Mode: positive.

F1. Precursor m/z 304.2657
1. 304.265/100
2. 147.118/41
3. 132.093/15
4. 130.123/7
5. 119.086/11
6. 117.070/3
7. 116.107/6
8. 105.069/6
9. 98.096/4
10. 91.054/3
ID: Fenpropimorph, CC(Cc1ccc(C(C)(C)C)cc1)CN1CC(C)OC(C)C1; C20H33NO, [M+H]+. No standard was run. Likely class: Benzene and substituted derivatives. RT 4.4 min.
Chance of each structure for C20H33NO [M+H]+: Fenpropimorph, CC(Cc1ccc(C(C)(C)C)cc1)CN1CC(C)OC(C)C1, p=1.00; something else, p=0.00
Annotated peaks: m/z 304.265 C20H34NO+ (precursor); m/z 147.118 C11H15+ (piece *Cc1ccc(C(C)(C)C)cc1); m/z 132.093 C10H12+•; m/z 130.123 C7H16NO+ (piece *CN1CC(C)OC(C)C1); m/z 119.086 C9H11+ (C11H23NO lost); m/z 117.070 C9H9+ (C11H25NO lost); m/z 116.107 C6H14NO+ (piece *N1CC(C)OC(C)C1); m/z 105.069 C8H9+ (C12H25NO lost); m/z 91.054 C7H7+ benzyl/tropylium

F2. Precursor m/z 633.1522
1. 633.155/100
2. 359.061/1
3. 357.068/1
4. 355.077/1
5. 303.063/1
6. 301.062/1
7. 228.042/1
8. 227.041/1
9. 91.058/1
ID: No annotation. RT 5.2 min.

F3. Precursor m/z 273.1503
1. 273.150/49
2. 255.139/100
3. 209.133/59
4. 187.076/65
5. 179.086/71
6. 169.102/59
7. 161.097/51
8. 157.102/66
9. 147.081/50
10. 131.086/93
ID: Ion formula C17H21O3+; adduct and structure open. RT 4.5 min.
Annotated peaks: m/z 273.150 C17H21O3+ (precursor); m/z 255.139 C17H19O2+ (H2O lost); m/z 209.133 C16H17+ (CH2O2 + H2O lost); m/z 187.076 C12H11O2+ (C5H10O lost); m/z 179.086 C14H11+ (C3H10O3 lost); m/z 169.102 C13H13+ (C4H8O3 lost); m/z 161.097 C11H13O+ (C6H8O2 lost); m/z 157.102 C12H13+ (C5H8O3 lost); m/z 147.081 C10H11O+ (C7H10O2 lost); m/z 131.086 C10H11+ (C7H10O3 lost)

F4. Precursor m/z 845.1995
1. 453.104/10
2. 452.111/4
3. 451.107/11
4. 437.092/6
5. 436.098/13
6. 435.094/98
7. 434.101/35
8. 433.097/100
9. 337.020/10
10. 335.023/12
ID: No annotation. RT 4.6 min.

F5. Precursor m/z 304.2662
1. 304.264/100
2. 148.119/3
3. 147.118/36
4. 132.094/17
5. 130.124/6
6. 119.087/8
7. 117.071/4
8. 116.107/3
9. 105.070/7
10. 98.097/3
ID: Ion formula C20H34NO+; adduct and structure open. Likely class: Benzene and substituted derivatives. RT 4.2 min.
Annotated peaks: m/z 304.264 C20H34NO+ (precursor); m/z 147.118 C11H15+ (C9H19NO lost); m/z 132.094 C10H12+•; m/z 119.087 C9H11+ (C11H23NO lost); m/z 117.071 C9H9+ (C11H25NO lost); m/z 116.107 C6H14NO+ (C14H20 lost); m/z 105.070 C8H9+ (C12H25NO lost); m/z 98.097 C6H12N+

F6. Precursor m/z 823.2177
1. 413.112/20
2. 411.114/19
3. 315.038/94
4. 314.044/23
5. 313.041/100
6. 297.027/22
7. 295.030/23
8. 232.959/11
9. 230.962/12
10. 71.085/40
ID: Unknown. RT 4.6 min.

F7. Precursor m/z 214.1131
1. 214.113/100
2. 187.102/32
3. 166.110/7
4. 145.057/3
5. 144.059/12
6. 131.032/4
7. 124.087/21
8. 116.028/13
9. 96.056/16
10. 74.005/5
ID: Formula C8H15N5S, ion [M+H]+. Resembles Simetryn (CCNc1nc(NCC)nc(SC)n1) but not peak for peak; possibly an isomer. RT 5.3 min.
Annotated peaks: m/z 214.113 C8H16N5S+ (precursor); m/z 187.102 C7H15N4S+ (HCN lost); m/z 166.110 C7H12N5+ (CH4S lost); m/z 144.059 C5H10N3S+ (C3H6N2 lost); m/z 124.087 C6H10N3+ (C2H6N2S lost); m/z 116.028 C3H6N3S+ (C5H10N2 lost); m/z 96.056 C4H6N3+ (C4H10N2S lost)

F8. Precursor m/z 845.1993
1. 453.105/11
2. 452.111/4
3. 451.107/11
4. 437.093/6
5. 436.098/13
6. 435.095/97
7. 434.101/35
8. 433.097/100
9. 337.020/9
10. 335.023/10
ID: Not annotated. RT 4.6 min.

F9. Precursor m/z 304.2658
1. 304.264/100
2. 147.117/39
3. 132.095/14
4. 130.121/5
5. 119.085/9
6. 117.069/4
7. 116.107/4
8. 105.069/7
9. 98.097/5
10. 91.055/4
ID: Fenpropimorph, CC(Cc1ccc(C(C)(C)C)cc1)CN1CC(C)OC(C)C1; C20H33NO, [M+H]+. No standard was run. Likely class: Benzene and substituted derivatives. RT 5.0 min.
Chance of each structure for C20H33NO [M+H]+: Fenpropimorph, CC(Cc1ccc(C(C)(C)C)cc1)CN1CC(C)OC(C)C1, p=1.00; something else, p=0.00
Annotated peaks: m/z 304.264 C20H34NO+ (precursor); m/z 147.117 C11H15+ (piece *Cc1ccc(C(C)(C)C)cc1); m/z 132.095 C10H12+•; m/z 119.085 C9H11+ (C11H23NO lost); m/z 116.107 C6H14NO+ (piece *N1CC(C)OC(C)C1); m/z 105.069 C8H9+ (C12H25NO lost); m/z 98.097 C6H12N+; m/z 91.055 C7H7+ benzyl/tropylium

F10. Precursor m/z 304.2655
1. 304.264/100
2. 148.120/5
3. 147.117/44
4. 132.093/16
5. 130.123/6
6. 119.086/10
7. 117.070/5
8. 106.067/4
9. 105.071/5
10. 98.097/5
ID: Fenpropimorph, CC(Cc1ccc(C(C)(C)C)cc1)CN1CC(C)OC(C)C1; C20H33NO, [M+H]+. No standard was run. Likely class: Benzene and substituted derivatives. RT 5.0 min.
Chance of each structure for C20H33NO [M+H]+: Fenpropimorph, CC(Cc1ccc(C(C)(C)C)cc1)CN1CC(C)OC(C)C1, p=1.00; something else, p=0.00
Annotated peaks: m/z 304.264 C20H34NO+ (precursor); m/z 147.117 C11H15+ (piece *Cc1ccc(C(C)(C)C)cc1); m/z 132.093 C10H12+•; m/z 130.123 C7H16NO+ (piece *CN1CC(C)OC(C)C1); m/z 119.086 C9H11+ (C11H23NO lost); m/z 117.070 C9H9+ (C11H25NO lost); m/z 105.071 C8H9+ (C12H25NO lost); m/z 98.097 C6H12N+

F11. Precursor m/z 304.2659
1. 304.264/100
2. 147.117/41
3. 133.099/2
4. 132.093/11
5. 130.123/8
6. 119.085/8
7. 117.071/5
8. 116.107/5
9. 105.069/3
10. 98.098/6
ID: Fenpropimorph, CC(Cc1ccc(C(C)(C)C)cc1)CN1CC(C)OC(C)C1; C20H33NO, [M+H]+. No standard was run. Likely class: Benzene and substituted derivatives. RT 4.5 min.
Chance of each structure for C20H33NO [M+H]+: Fenpropimorph, CC(Cc1ccc(C(C)(C)C)cc1)CN1CC(C)OC(C)C1, p=1.00; something else, p=0.00
Annotated peaks: m/z 304.264 C20H34NO+ (precursor); m/z 147.117 C11H15+ (piece *Cc1ccc(C(C)(C)C)cc1); m/z 132.093 C10H12+•; m/z 130.123 C7H16NO+ (piece *CN1CC(C)OC(C)C1); m/z 119.085 C9H11+ (C11H23NO lost); m/z 117.071 C9H9+ (C11H25NO lost); m/z 116.107 C6H14NO+ (piece *N1CC(C)OC(C)C1)

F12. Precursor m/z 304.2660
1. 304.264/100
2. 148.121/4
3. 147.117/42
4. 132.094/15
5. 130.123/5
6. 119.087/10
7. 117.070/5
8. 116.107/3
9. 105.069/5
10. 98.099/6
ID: Fenpropimorph, CC(Cc1ccc(C(C)(C)C)cc1)CN1CC(C)OC(C)C1; C20H33NO, [M+H]+. No standard was run. RT 4.5 min.
Chance of each structure for C20H33NO [M+H]+: Fenpropimorph, CC(Cc1ccc(C(C)(C)C)cc1)CN1CC(C)OC(C)C1, p=1.00; something else, p=0.00
Annotated peaks: m/z 304.264 C20H34NO+ (precursor); m/z 147.117 C11H15+ (piece *Cc1ccc(C(C)(C)C)cc1); m/z 132.094 C10H12+•; m/z 130.123 C7H16NO+ (piece *CN1CC(C)OC(C)C1); m/z 119.087 C9H11+ (C11H23NO lost); m/z 117.070 C9H9+ (C11H25NO lost); m/z 116.107 C6H14NO+ (piece *N1CC(C)OC(C)C1)

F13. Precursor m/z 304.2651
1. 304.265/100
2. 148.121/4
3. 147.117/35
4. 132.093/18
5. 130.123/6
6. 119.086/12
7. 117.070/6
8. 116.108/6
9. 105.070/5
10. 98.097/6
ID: Fenpropimorph, CC(Cc1ccc(C(C)(C)C)cc1)CN1CC(C)OC(C)C1; C20H33NO, [M+H]+. No standard was run. RT 4.3 min.
Chance of each structure for C20H33NO [M+H]+: Fenpropimorph, CC(Cc1ccc(C(C)(C)C)cc1)CN1CC(C)OC(C)C1, p=1.00; something else, p=0.00
Annotated peaks: m/z 304.265 C20H34NO+ (precursor); m/z 147.117 C11H15+ (piece *Cc1ccc(C(C)(C)C)cc1); m/z 132.093 C10H12+•; m/z 130.123 C7H16NO+ (piece *CN1CC(C)OC(C)C1); m/z 119.086 C9H11+ (C11H23NO lost); m/z 117.070 C9H9+ (C11H25NO lost); m/z 116.108 C6H14NO+ (piece *N1CC(C)OC(C)C1); m/z 105.070 C8H9+ (C12H25NO lost); m/z 98.097 C6H12N+

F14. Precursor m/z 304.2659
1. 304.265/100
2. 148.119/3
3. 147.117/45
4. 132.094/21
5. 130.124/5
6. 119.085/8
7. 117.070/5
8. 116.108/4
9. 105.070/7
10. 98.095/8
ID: Ion formula C20H34NO+; adduct and structure open. Likely class: Benzene and substituted derivatives. RT 4.8 min.
Annotated peaks: m/z 304.265 C20H34NO+ (precursor); m/z 147.117 C11H15+ (C9H19NO lost); m/z 132.094 C10H12+•; m/z 119.085 C9H11+ (C11H23NO lost); m/z 117.070 C9H9+ (C11H25NO lost); m/z 116.108 C6H14NO+ (C14H20 lost); m/z 105.070 C8H9+ (C12H25NO lost)

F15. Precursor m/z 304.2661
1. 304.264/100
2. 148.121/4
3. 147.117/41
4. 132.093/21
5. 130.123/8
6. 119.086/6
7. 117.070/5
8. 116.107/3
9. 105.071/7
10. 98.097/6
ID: Fenpropimorph, CC(Cc1ccc(C(C)(C)C)cc1)CN1CC(C)OC(C)C1; C20H33NO, [M+H]+. No standard was run. Likely class: Benzene and substituted derivatives. RT 3.9 min.
Chance of each structure for C20H33NO [M+H]+: Fenpropimorph, CC(Cc1ccc(C(C)(C)C)cc1)CN1CC(C)OC(C)C1, p=1.00; something else, p=0.00
Annotated peaks: m/z 304.264 C20H34NO+ (precursor); m/z 147.117 C11H15+ (piece *Cc1ccc(C(C)(C)C)cc1); m/z 132.093 C10H12+•; m/z 130.123 C7H16NO+ (piece *CN1CC(C)OC(C)C1); m/z 119.086 C9H11+ (C11H23NO lost); m/z 117.070 C9H9+ (C11H25NO lost); m/z 116.107 C6H14NO+ (piece *N1CC(C)OC(C)C1); m/z 98.097 C6H12N+

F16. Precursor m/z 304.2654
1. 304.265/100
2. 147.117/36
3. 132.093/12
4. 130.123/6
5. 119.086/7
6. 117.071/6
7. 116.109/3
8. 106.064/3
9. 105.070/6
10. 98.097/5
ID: Fenpropimorph, CC(Cc1ccc(C(C)(C)C)cc1)CN1CC(C)OC(C)C1; C20H33NO, [M+H]+. No standard was run. RT 4.7 min.
Chance of each structure for C20H33NO [M+H]+: Fenpropimorph, CC(Cc1ccc(C(C)(C)C)cc1)CN1CC(C)OC(C)C1, p=1.00; something else, p=0.00
Annotated peaks: m/z 304.265 C20H34NO+ (precursor); m/z 147.117 C11H15+ (piece *Cc1ccc(C(C)(C)C)cc1); m/z 132.093 C10H12+•; m/z 130.123 C7H16NO+ (piece *CN1CC(C)OC(C)C1); m/z 119.086 C9H11+ (C11H23NO lost); m/z 117.071 C9H9+ (C11H25NO lost); m/z 105.070 C8H9+ (C12H25NO lost); m/z 98.097 C6H12N+

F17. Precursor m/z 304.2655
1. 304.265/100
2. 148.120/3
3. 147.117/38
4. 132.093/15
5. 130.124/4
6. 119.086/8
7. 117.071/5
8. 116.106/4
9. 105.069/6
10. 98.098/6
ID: Fenpropimorph, CC(Cc1ccc(C(C)(C)C)cc1)CN1CC(C)OC(C)C1; C20H33NO, [M+H]+. No standard was run. Likely class: Benzene and substituted derivatives. RT 5.0 min.
Chance of each structure for C20H33NO [M+H]+: Fenpropimorph, CC(Cc1ccc(C(C)(C)C)cc1)CN1CC(C)OC(C)C1, p=1.00; something else, p=0.00
Annotated peaks: m/z 304.265 C20H34NO+ (precursor); m/z 147.117 C11H15+ (piece *Cc1ccc(C(C)(C)C)cc1); m/z 132.093 C10H12+•; m/z 130.124 C7H16NO+ (piece *CN1CC(C)OC(C)C1); m/z 119.086 C9H11+ (C11H23NO lost); m/z 117.071 C9H9+ (C11H25NO lost); m/z 105.069 C8H9+ (C12H25NO lost)

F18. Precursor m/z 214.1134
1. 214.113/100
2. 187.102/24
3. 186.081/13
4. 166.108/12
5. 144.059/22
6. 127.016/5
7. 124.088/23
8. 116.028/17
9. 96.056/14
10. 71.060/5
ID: Putatively Simetryn (C8H15N5S, [M+H]+): CCNc1nc(NCC)nc(SC)n1 Regioisomers cannot be ruled out by MS2. RT 4.8 min.
Annotated peaks: m/z 214.113 C8H16N5S+ (precursor); m/z 187.102 C7H15N4S+ (HCN lost); m/z 186.081 C6H12N5S+ (C2H4 lost); m/z 144.059 C5H10N3S+ (C3H6N2 lost); m/z 124.088 C6H10N3+ (C2H6N2S lost); m/z 116.028 C3H6N3S+ (C5H10N2 lost); m/z 96.056 C4H6N3+ (C4H10N2S lost); m/z 71.060 C3H7N2+ (C5H9N3S lost)

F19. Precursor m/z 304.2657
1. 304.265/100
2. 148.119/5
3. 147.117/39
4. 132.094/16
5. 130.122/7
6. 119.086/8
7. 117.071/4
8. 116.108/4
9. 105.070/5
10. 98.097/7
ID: Fenpropimorph, CC(Cc1ccc(C(C)(C)C)cc1)CN1CC(C)OC(C)C1; C20H33NO, [M+H]+. No standard was run. Likely class: Benzene and substituted derivatives. RT 4.1 min.
Chance of each structure for C20H33NO [M+H]+: Fenpropimorph, CC(Cc1ccc(C(C)(C)C)cc1)CN1CC(C)OC(C)C1, p=1.00; something else, p=0.00
Annotated peaks: m/z 304.265 C20H34NO+ (precursor); m/z 147.117 C11H15+ (piece *Cc1ccc(C(C)(C)C)cc1); m/z 132.094 C10H12+•; m/z 119.086 C9H11+ (C11H23NO lost); m/z 117.071 C9H9+ (C11H25NO lost); m/z 116.108 C6H14NO+ (piece *N1CC(C)OC(C)C1); m/z 105.070 C8H9+ (C12H25NO lost); m/z 98.097 C6H12N+

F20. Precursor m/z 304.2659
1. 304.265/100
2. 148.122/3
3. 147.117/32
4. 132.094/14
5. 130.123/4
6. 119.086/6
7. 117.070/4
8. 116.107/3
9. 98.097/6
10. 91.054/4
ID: Fenpropimorph, CC(Cc1ccc(C(C)(C)C)cc1)CN1CC(C)OC(C)C1; C20H33NO, [M+H]+. No standard was run. Likely class: Benzene and substituted derivatives. RT 3.9 min.
Chance of each structure for C20H33NO [M+H]+: Fenpropimorph, CC(Cc1ccc(C(C)(C)C)cc1)CN1CC(C)OC(C)C1, p=1.00; something else, p=0.00
Annotated peaks: m/z 304.265 C20H34NO+ (precursor); m/z 147.117 C11H15+ (piece *Cc1ccc(C(C)(C)C)cc1); m/z 132.094 C10H12+•; m/z 130.123 C7H16NO+ (piece *CN1CC(C)OC(C)C1); m/z 119.086 C9H11+ (C11H23NO lost); m/z 117.070 C9H9+ (C11H25NO lost); m/z 116.107 C6H14NO+ (piece *N1CC(C)OC(C)C1); m/z 98.097 C6H12N+; m/z 91.054 C7H7+ benzyl/tropylium

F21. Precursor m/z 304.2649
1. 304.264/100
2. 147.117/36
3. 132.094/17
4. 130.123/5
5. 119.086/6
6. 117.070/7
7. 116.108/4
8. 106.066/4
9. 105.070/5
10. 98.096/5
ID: Fenpropimorph, CC(Cc1ccc(C(C)(C)C)cc1)CN1CC(C)OC(C)C1; C20H33NO, [M+H]+. No standard was run. Likely class: Benzene and substituted derivatives. RT 4.7 min.
Chance of each structure for C20H33NO [M+H]+: Fenpropimorph, CC(Cc1ccc(C(C)(C)C)cc1)CN1CC(C)OC(C)C1, p=1.00; something else, p=0.00
Annotated peaks: m/z 304.264 C20H34NO+ (precursor); m/z 147.117 C11H15+ (piece *Cc1ccc(C(C)(C)C)cc1); m/z 132.094 C10H12+•; m/z 130.123 C7H16NO+ (piece *CN1CC(C)OC(C)C1); m/z 119.086 C9H11+ (C11H23NO lost); m/z 117.070 C9H9+ (C11H25NO lost); m/z 106.066 C7H8N+ (C13H26O lost); m/z 105.070 C8H9+ (C12H25NO lost); m/z 98.096 C6H12N+

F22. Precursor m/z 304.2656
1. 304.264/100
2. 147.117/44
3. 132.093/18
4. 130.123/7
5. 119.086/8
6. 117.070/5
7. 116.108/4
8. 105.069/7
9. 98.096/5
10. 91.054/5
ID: Fenpropimorph, CC(Cc1ccc(C(C)(C)C)cc1)CN1CC(C)OC(C)C1; C20H33NO, [M+H]+. No standard was run. Likely class: Benzene and substituted derivatives. RT 4.7 min.
Chance of each structure for C20H33NO [M+H]+: Fenpropimorph, CC(Cc1ccc(C(C)(C)C)cc1)CN1CC(C)OC(C)C1, p=1.00; something else, p=0.00
Annotated peaks: m/z 304.264 C20H34NO+ (precursor); m/z 147.117 C11H15+ (piece *Cc1ccc(C(C)(C)C)cc1); m/z 132.093 C10H12+•; m/z 130.123 C7H16NO+ (piece *CN1CC(C)OC(C)C1); m/z 119.086 C9H11+ (C11H23NO lost); m/z 117.070 C9H9+ (C11H25NO lost); m/z 116.108 C6H14NO+ (piece *N1CC(C)OC(C)C1); m/z 105.069 C8H9+ (C12H25NO lost); m/z 98.096 C6H12N+; m/z 91.054 C7H7+ benzyl/tropylium

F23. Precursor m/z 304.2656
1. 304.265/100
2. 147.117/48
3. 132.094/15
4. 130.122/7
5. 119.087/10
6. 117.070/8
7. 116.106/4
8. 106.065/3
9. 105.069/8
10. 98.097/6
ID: Fenpropimorph, CC(Cc1ccc(C(C)(C)C)cc1)CN1CC(C)OC(C)C1; C20H33NO, [M+H]+. No standard was run. Likely class: Benzene and substituted derivatives. RT 4.4 min.
Chance of each structure for C20H33NO [M+H]+: Fenpropimorph, CC(Cc1ccc(C(C)(C)C)cc1)CN1CC(C)OC(C)C1, p=1.00; something else, p=0.00
Annotated peaks: m/z 304.265 C20H34NO+ (precursor); m/z 147.117 C11H15+ (piece *Cc1ccc(C(C)(C)C)cc1); m/z 132.094 C10H12+•; m/z 130.122 C7H16NO+ (piece *CN1CC(C)OC(C)C1); m/z 119.087 C9H11+ (C11H23NO lost); m/z 117.070 C9H9+ (C11H25NO lost); m/z 116.106 C6H14NO+ (piece *N1CC(C)OC(C)C1); m/z 106.065 C7H8N+ (C13H26O lost); m/z 98.097 C6H12N+

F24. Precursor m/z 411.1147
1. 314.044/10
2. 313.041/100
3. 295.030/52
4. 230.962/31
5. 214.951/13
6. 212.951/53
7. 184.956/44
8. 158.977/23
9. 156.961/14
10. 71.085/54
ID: C21H24Cl2O4, seen as [M+H]+. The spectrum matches spirodiclofen, CCC(C)(C)C(=O)OC1=C(c2ccc(Cl)cc2Cl)C(=O)OC12CCCCC2 (MSI level 2). Isomers are not excluded. Class: Benzenoids > Benzene and substituted derivatives. RT 4.6 min.
Annotated peaks: m/z 313.041 C15H15Cl2O3+ (piece *OC1=C(c2ccc(Cl)cc2Cl)C(=O)OC12CCCCC2); m/z 295.030 C15H13Cl2O2+ (piece *C1=C(c2ccc(Cl)cc2Cl)C(=O)OC12CCCCC2); m/z 230.962 C9H5Cl2O3+ (C12H20O lost); m/z 212.951 C9H3Cl2O2+ (C12H22O2 lost); m/z 184.956 C8H3Cl2O+; m/z 158.977 C7H5Cl2+; m/z 156.961 C7H3Cl2+; m/z 71.085 C5H11+ (piece *C(C)(C)CC)

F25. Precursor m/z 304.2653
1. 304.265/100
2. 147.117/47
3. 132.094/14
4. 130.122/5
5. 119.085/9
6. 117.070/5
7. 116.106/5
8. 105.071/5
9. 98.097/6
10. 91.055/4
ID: Fenpropimorph, CC(Cc1ccc(C(C)(C)C)cc1)CN1CC(C)OC(C)C1; C20H33NO, [M+H]+. No standard was run. Likely class: Benzene and substituted derivatives. RT 4.2 min.
Chance of each structure for C20H33NO [M+H]+: Fenpropimorph, CC(Cc1ccc(C(C)(C)C)cc1)CN1CC(C)OC(C)C1, p=1.00; something else, p=0.00
Annotated peaks: m/z 304.265 C20H34NO+ (precursor); m/z 147.117 C11H15+ (piece *Cc1ccc(C(C)(C)C)cc1); m/z 132.094 C10H12+•; m/z 130.122 C7H16NO+ (piece *CN1CC(C)OC(C)C1); m/z 117.070 C9H9+ (C11H25NO lost); m/z 105.071 C8H9+ (C12H25NO lost); m/z 98.097 C6H12N+; m/z 91.055 C7H7+ benzyl/tropylium

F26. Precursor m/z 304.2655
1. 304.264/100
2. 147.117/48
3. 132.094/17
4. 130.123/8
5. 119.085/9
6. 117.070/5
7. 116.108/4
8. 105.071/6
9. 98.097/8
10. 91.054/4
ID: Fenpropimorph, CC(Cc1ccc(C(C)(C)C)cc1)CN1CC(C)OC(C)C1; C20H33NO, [M+H]+. No standard was run. Likely class: Benzene and substituted derivatives. RT 4.5 min.
Chance of each structure for C20H33NO [M+H]+: Fenpropimorph, CC(Cc1ccc(C(C)(C)C)cc1)CN1CC(C)OC(C)C1, p=1.00; something else, p=0.00
Annotated peaks: m/z 304.264 C20H34NO+ (precursor); m/z 147.117 C11H15+ (piece *Cc1ccc(C(C)(C)C)cc1); m/z 132.094 C10H12+•; m/z 130.123 C7H16NO+ (piece *CN1CC(C)OC(C)C1); m/z 119.085 C9H11+ (C11H23NO lost); m/z 117.070 C9H9+ (C11H25NO lost); m/z 116.108 C6H14NO+ (piece *N1CC(C)OC(C)C1); m/z 105.071 C8H9+ (C12H25NO lost); m/z 98.097 C6H12N+; m/z 91.054 C7H7+ benzyl/tropylium

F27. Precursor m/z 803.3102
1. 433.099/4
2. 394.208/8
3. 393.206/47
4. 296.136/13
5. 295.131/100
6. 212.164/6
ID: Unknown. RT 4.6 min.

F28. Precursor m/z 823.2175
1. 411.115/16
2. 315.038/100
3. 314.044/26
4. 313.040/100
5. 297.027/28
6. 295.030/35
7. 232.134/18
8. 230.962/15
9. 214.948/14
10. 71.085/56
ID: No annotation. RT 4.6 min.

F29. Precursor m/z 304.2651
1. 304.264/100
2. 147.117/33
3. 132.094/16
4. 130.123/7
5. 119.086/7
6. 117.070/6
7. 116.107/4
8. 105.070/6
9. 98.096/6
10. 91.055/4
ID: Fenpropimorph, CC(Cc1ccc(C(C)(C)C)cc1)CN1CC(C)OC(C)C1; C20H33NO, [M+H]+. No standard was run. Likely class: Benzene and substituted derivatives. RT 5.0 min.
Chance of each structure for C20H33NO [M+H]+: Fenpropimorph, CC(Cc1ccc(C(C)(C)C)cc1)CN1CC(C)OC(C)C1, p=1.00; something else, p=0.00
Annotated peaks: m/z 304.264 C20H34NO+ (precursor); m/z 147.117 C11H15+ (piece *Cc1ccc(C(C)(C)C)cc1); m/z 132.094 C10H12+•; m/z 130.123 C7H16NO+ (piece *CN1CC(C)OC(C)C1); m/z 119.086 C9H11+ (C11H23NO lost); m/z 117.070 C9H9+ (C11H25NO lost); m/z 116.107 C6H14NO+ (piece *N1CC(C)OC(C)C1); m/z 105.070 C8H9+ (C12H25NO lost); m/z 91.055 C7H7+ benzyl/tropylium

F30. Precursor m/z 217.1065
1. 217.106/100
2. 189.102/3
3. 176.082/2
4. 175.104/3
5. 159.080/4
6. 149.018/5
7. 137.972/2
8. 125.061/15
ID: Not annotated. RT 4.0 min.

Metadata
MS platform: maXis
Run type: standard
Material: pesticide standard mix 7
Method: LC-MS/MS, qTOF maXis II HD
Study: Pesticide standards on the qTOF Maxis II HD in positive and negative ionisation mode. Collected for the EU project 3D-Plant2Cells
Tags: Standards, Pesticides
Accession: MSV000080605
